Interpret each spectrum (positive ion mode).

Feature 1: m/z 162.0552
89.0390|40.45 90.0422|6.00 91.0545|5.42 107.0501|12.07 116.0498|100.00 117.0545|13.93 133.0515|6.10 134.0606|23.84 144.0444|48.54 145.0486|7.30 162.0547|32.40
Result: The ion is C9H8NO2+. Likely class: Quinolines and derivatives. RT 1.7 min.
Peaks: 89.0390 C7H5+ | 91.0545 C7H7+ | 107.0501 C7H7O+ | 116.0498 C8H6N+ | 134.0606 C8H8NO+ | 144.0444 C9H6NO+ | 162.0547 precursor

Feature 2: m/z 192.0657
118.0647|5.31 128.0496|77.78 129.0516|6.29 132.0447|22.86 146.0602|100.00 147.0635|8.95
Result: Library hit: (2-oxo-2,3-dihydro-1H-indol-3-yl)acetic acid; C10H9NO3; [M+H]+; O=C(O)CC1C(O)=Nc2ccccc21. Alternative with the same formula: 2-oxo-1,2,3,4-tetrahydroquinoline-4-carboxylic acid (O=C1CC(C(=O)O)c2ccccc2N1). RT 2.9 min.
Peaks: 118.0647 C8H8N+ | 128.0496 C9H6N+ | 132.0447 C8H6NO+ | 146.0602 C9H8NO+

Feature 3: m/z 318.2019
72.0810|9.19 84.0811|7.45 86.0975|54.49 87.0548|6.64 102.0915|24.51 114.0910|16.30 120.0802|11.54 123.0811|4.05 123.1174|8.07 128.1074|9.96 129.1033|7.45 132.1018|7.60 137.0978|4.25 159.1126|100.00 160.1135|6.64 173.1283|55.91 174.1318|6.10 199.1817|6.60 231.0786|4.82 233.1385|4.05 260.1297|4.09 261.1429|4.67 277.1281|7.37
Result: Likely formula C14H27N3O5 ([M+H]+, ion C14H28N3O5+). Likely class: Carboxylic acids and derivatives. RT 2.7 min.
Chance of each structure for C14H27N3O5 [M+H]+: 13% Ser-Val-Leu, CC(C)CC(NC(=O)C(NC(=O)C(N)CO)C(C)C)C(=O)O | 7% Ser-Val-Ile, CCC(C)C(NC(=O)C(NC(=O)C(N)CO)C(C)C)C(=O)O | 80% none of these
Peaks: 72.0810 C4H10N+ | 84.0811 C5H10N+ | 86.0975 C5H12N+ | 87.0548 C3H7N2O+ | 102.0915 C5H12NO+ | 114.0910 C6H12NO+ | 120.0802 C8H10N+ | 123.1174 C9H15+ | 128.1074 C7H14NO+ | 129.1033 C6H13N2O+ | 132.1018 C6H14NO2+ | 159.1126 C7H15N2O2+ | 173.1283 C8H17N2O2+ | 199.1817 C11H23N2O+ | 233.1385 C11H21O5+

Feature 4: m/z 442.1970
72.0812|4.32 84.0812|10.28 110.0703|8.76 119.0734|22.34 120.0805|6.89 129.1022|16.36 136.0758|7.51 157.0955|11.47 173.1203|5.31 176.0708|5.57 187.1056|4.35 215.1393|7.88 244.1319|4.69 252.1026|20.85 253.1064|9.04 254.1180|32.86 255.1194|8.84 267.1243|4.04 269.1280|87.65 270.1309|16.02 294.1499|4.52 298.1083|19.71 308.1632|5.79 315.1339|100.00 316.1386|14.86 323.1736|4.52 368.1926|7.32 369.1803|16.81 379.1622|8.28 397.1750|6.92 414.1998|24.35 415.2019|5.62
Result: Likely formula C23H27N3O6 ([M+H]+, ion C23H28N3O6+). Likely class: Carboxylic acids and derivatives. RT 3.0 min.
Chance of each structure for C23H27N3O6 [M+H]+: 17% CC(C)C1NC(=O)C(N)Cc2ccc(O)c(c2)Oc2ccc(cc2)CC(C(=O)O)NC1=O (in silico) | 83% none of these
Peaks: 72.0812 C4H10N+ | 84.0812 C5H10N+ | 119.0734 C8H9N+• | 120.0805 C8H10N+ | 129.1022 C6H13N2O+ | 136.0758 C8H10NO+ | 176.0708 C10H10NO2+ | 215.1393 C10H19N2O3+ | 252.1026 C16H14NO2+ | 254.1180 C16H16NO2+ | 267.1243 C14H19O5+ | 269.1280 C16H17N2O2+ | 294.1499 C19H20NO2+ | 298.1083 C17H16NO4+ | 308.1632 C20H22NO2+ | 315.1339 C17H19N2O4+ | 369.1803 C21H25N2O4+ | 397.1750 C22H25N2O5+

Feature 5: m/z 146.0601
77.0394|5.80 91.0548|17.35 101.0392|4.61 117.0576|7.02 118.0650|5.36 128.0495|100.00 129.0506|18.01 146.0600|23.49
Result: The ion is C9H8NO+. Likely class: Isoquinolines and derivatives. Possibly formed in the source. Possibly an in-source product of scan 2. RT 2.9 min.
Peaks: 77.0394 C6H5+ | 91.0548 C7H7+ | 101.0392 C8H5+ | 118.0650 C8H8N+ | 128.0495 C9H6N+ | 146.0600 precursor

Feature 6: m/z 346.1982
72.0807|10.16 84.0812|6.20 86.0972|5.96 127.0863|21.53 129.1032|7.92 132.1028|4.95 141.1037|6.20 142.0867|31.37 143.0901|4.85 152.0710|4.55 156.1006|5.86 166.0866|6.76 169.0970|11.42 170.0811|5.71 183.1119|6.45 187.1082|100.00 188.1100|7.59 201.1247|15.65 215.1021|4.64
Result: Likely formula C15H27N3O6 ([M+H]+, ion C15H28N3O6+). Likely class: Polypeptides. RT 2.9 min.
Chance of each structure for C15H27N3O6 [M+H]+: 17% Asp-Val-Leu, CC(C)CC(NC(=O)C(NC(=O)C(N)CC(=O)O)C(C)C)C(=O)O | 8% Asp-Val-Ile, CCC(C)C(NC(=O)C(NC(=O)C(N)CC(=O)O)C(C)C)C(=O)O | 75% none of these
Peaks: 72.0807 C4H10N+ | 84.0812 C5H10N+ | 86.0972 C5H12N+ | 127.0863 C6H11N2O+ | 129.1032 C6H13N2O+ | 132.1028 C6H14NO2+ | 142.0867 C7H12NO2+ | 152.0710 C8H10NO2+ | 166.0866 C9H12NO2+ | 169.0970 C8H13N2O2+ | 170.0811 C8H12NO3+ | 187.1082 C8H15N2O3+ | 215.1021 C9H15N2O4+

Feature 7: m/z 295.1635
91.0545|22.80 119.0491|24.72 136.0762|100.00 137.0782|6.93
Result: H-Tyr-Leu-OH, CC(C)CC(NC(=O)C(N)Cc1ccc(O)cc1)C(=O)O or a close isomer (C15H22N2O4, [M+H]+). Likely class: Carboxylic acids and derivatives. RT 2.2 min.
Chance of each structure for C15H22N2O4 [M+H]+: 35% H-Tyr-Leu-OH, CC(C)CC(NC(=O)C(N)Cc1ccc(O)cc1)C(=O)O | 9% H-Tyr-Ile-OH, CCC(C)C(NC(=O)C(N)Cc1ccc(O)cc1)C(=O)O | 56% none of these
Peaks: 91.0545 C7H7+ | 119.0491 C8H7O+ | 136.0762 C8H10NO+

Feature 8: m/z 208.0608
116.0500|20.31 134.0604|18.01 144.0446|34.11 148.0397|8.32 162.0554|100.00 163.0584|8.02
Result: Likely formula C10H9NO4 ([M+H]+, ion C10H10NO4+). Likely class: Indoles and derivatives. RT 1.6 min.
Chance of each structure for C10H9NO4 [M+H]+: 14% 2-(7-hydroxy-2-oxo-1,3-dihydroindol-3-yl)acetic acid, O=C(O)CC1C(=O)Nc2c(O)cccc21 | 5% 2-(6-hydroxy-2-oxo-1,3-dihydroindol-3-yl)acetic acid, O=C(O)CC1C(=O)Nc2cc(O)ccc21 | 3% 2-(5-hydroxy-2-oxo-1,3-dihydroindol-3-yl)acetic acid, O=C(O)CC1C(=O)Nc2ccc(O)cc21 (in silico) | 78% none of these
Peaks: 116.0500 C8H6N+ | 134.0604 C8H8NO+ | 144.0446 C9H6NO+ | 148.0397 C8H6NO2+ | 162.0554 C9H8NO2+

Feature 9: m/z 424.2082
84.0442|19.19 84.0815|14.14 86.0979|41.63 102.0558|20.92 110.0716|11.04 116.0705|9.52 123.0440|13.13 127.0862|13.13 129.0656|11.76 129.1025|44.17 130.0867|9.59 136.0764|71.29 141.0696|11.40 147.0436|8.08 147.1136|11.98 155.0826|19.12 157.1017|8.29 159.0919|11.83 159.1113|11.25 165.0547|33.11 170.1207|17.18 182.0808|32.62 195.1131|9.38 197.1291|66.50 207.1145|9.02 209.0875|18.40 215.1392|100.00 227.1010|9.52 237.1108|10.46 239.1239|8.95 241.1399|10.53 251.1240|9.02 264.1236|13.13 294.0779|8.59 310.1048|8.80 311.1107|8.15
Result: Likely formula C20H29N3O7 ([M+H]+, ion C20H30N3O7+). RT 3.0 min.
Chance of each structure for C20H29N3O7 [M+H]+: 45% Glu-Leu-Tyr, CC(C)CC(NC(=O)C(N)CCC(=O)O)C(=O)NC(Cc1ccc(O)cc1)C(=O)O | 25% Glu-Ile-Tyr, CCC(C)C(NC(=O)C(N)CCC(=O)O)C(=O)NC(Cc1ccc(O)cc1)C(=O)O | 30% none of these
Peaks: 84.0442 C4H6NO+ | 84.0815 C5H10N+ | 102.0558 C4H8NO2+ | 110.0716 C5H8N3+ | 116.0705 C5H10NO2+ | 127.0862 C6H11N2O+ | 129.0656 C5H9N2O2+ | 129.1025 C6H13N2O+ | 130.0867 C6H12NO2+ | 136.0764 C8H10NO+ | 141.0696 C11H9+ | 147.0436 C9H7O2+ | 147.1136 C6H15N2O2+ | 155.0826 C7H11N2O2+ | 157.1017 C12H13+ | 159.0919 C10H11N2+ | 165.0547 C9H9O3+ | 182.0808 C9H12NO3+ | 195.1131 C10H15N2O2+ | 197.1291 C10H17N2O2+ | 215.1392 C10H19N2O3+ | 237.1108 C11H15N3O3+• | 239.1239 C8H19N2O6+ | 241.1399 C8H21N2O6+ | 251.1240 C9H19N2O6+ | 264.1236 C14H18NO4+

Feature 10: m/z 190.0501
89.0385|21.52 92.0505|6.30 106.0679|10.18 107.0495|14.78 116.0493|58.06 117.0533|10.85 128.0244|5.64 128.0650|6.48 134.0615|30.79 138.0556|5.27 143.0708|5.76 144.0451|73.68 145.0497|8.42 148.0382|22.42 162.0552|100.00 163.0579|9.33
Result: The ion is C10H8NO3+. RT 1.7 min.
Peaks: 89.0385 C7H5+ | 92.0505 C6H6N+ | 107.0495 C7H7O+ | 116.0493 C8H6N+ | 144.0451 C9H6NO+ | 162.0552 C9H8NO2+

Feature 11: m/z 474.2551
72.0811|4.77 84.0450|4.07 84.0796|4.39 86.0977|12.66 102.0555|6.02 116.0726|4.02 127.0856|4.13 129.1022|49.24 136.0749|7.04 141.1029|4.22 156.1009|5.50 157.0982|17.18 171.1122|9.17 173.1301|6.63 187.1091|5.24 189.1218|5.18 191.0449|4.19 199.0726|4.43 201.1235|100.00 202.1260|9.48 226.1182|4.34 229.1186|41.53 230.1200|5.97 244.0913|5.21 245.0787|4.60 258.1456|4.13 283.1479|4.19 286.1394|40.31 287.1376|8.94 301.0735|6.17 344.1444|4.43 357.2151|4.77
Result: Likely formula C20H35N5O8 ([M+H]+, ion C20H36N5O8+). Likely class: Polypeptides. RT 3.0 min.
Peaks: 72.0811 C4H10N+ | 84.0450 C4H6NO+ | 102.0555 C4H8NO2+ | 129.1022 C6H13N2O+ | 136.0749 C8H10NO+ | 141.1029 C7H13N2O+ | 157.0982 C7H13N2O2+ | 171.1122 C8H15N2O2+ | 191.0449 C9H7N2O3+ | 199.0726 C8H11N2O4+ | 201.1235 C9H17N2O3+ | 226.1182 C10H16N3O3+ | 229.1186 C10H17N2O4+ | 258.1456 C11H20N3O4+ | 286.1394 C12H20N3O5+ | 344.1444 C14H22N3O7+

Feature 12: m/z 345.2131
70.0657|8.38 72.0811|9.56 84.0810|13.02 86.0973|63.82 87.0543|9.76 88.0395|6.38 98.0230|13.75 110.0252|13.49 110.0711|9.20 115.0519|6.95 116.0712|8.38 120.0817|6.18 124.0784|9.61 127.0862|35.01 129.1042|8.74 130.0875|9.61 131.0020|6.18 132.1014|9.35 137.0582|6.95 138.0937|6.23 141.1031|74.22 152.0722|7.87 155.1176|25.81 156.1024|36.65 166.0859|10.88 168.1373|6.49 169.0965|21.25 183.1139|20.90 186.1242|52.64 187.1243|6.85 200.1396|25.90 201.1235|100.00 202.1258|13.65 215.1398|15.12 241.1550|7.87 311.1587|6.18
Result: Likely formula C15H28N4O5 ([M+H]+, ion C15H29N4O5+). RT 2.6 min.
Chance of each structure for C15H28N4O5 [M+H]+: 19% Asn-Val-Leu, CC(C)CC(NC(=O)C(NC(=O)C(N)CC(N)=O)C(C)C)C(=O)O | 5% Asn-Val-Ile, CCC(C)C(NC(=O)C(NC(=O)C(N)CC(N)=O)C(C)C)C(=O)O | 76% none of these
Peaks: 70.0657 C4H8N+ | 72.0811 C4H10N+ | 84.0810 C5H10N+ | 86.0973 C5H12N+ | 88.0395 C3H6NO2+ | 98.0230 C4H4NO2+ | 110.0711 C5H8N3+ | 116.0712 C5H10NO2+ | 120.0817 C8H10N+ | 127.0862 C6H11N2O+ | 132.1014 C6H14NO2+ | 141.1031 C7H13N2O+ | 155.1176 C8H15N2O+ | 156.1024 C8H14NO2+ | 166.0859 C9H12NO2+ | 169.0965 C8H13N2O2+ | 183.1139 C9H15N2O2+ | 186.1242 C8H16N3O2+ | 200.1396 C9H18N3O2+ | 201.1235 C9H17N2O3+ | 215.1398 C10H19N2O3+ | 241.1550 C12H21N2O3+

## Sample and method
Species: Homo sapiens
Acquired on: maXis
Study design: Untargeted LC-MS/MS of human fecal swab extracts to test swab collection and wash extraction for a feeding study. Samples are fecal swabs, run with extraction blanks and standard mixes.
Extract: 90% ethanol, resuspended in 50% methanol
Material: feces (swab extract)
Method: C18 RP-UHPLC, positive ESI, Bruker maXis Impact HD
Project: feeding study
